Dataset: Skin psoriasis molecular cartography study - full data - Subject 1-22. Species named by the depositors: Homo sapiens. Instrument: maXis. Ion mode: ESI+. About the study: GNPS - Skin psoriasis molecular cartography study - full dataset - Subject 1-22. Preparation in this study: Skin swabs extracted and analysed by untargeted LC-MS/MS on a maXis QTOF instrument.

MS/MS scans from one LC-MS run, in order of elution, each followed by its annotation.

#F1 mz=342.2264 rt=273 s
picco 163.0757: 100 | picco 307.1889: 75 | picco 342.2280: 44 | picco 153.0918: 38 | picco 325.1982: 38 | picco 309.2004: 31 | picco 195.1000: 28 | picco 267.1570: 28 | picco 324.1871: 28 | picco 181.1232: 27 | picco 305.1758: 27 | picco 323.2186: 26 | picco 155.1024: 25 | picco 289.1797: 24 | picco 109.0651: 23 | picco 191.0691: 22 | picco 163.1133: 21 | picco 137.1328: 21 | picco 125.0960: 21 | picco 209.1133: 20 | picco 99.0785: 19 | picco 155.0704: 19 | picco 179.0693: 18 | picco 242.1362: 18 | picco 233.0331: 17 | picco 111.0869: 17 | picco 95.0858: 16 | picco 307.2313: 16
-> Composition C18H32NO5+; not identified further.
Annotated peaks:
  95.0858 C7H11+
  109.0651 C7H9O+
  125.0960 C8H13O+
  137.1328 C10H17+
  155.0704 C8H11O3+
  163.0757 C10H11O2+
  179.0693 C10H11O3+
  195.1000 C11H15O3+
  242.1362 C12H20NO4+
  267.1570 C15H23O4+
  289.1797 C18H25O3+
  307.1889 C18H27O4+
  325.1982 C18H29O5+
  342.2280 precursor

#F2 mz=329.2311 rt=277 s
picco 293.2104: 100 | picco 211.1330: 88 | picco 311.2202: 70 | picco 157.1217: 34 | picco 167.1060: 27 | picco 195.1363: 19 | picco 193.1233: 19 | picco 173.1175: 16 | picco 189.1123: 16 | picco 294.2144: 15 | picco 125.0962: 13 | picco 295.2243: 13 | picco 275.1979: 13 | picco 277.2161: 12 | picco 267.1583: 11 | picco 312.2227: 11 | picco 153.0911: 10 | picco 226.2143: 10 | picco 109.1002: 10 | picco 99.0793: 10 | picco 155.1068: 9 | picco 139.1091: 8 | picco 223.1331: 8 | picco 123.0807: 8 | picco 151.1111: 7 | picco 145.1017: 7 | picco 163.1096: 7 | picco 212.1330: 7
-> Likely formula C18H32O5 ([M+H]+, ion C18H33O5+).
Annotated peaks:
  99.0793 C6H11O+
  109.1002 C8H13+
  123.0807 C8H11O+
  125.0962 C8H13O+
  145.1017 C11H13+
  151.1111 C10H15O+
  153.0911 C9H13O2+
  155.1068 C9H15O2+
  157.1217 C9H17O2+
  167.1060 C10H15O2+
  173.1175 C9H17O3+
  189.1123 C9H17O4+
  195.1363 C12H19O2+
  211.1330 C12H19O3+
  267.1583 C15H23O4+
  275.1979 C18H27O2+
  293.2104 C18H29O3+
  311.2202 C18H31O4+

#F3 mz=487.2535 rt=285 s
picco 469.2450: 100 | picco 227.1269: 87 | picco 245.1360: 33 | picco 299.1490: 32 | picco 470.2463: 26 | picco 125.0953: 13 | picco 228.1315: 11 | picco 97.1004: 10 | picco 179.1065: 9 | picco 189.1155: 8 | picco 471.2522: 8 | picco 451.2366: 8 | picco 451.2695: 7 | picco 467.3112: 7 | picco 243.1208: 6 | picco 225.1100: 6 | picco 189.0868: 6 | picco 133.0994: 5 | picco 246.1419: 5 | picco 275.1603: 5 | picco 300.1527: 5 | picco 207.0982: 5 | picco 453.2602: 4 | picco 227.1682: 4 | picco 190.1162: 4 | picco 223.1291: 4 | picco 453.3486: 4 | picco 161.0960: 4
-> No confident match or formula.
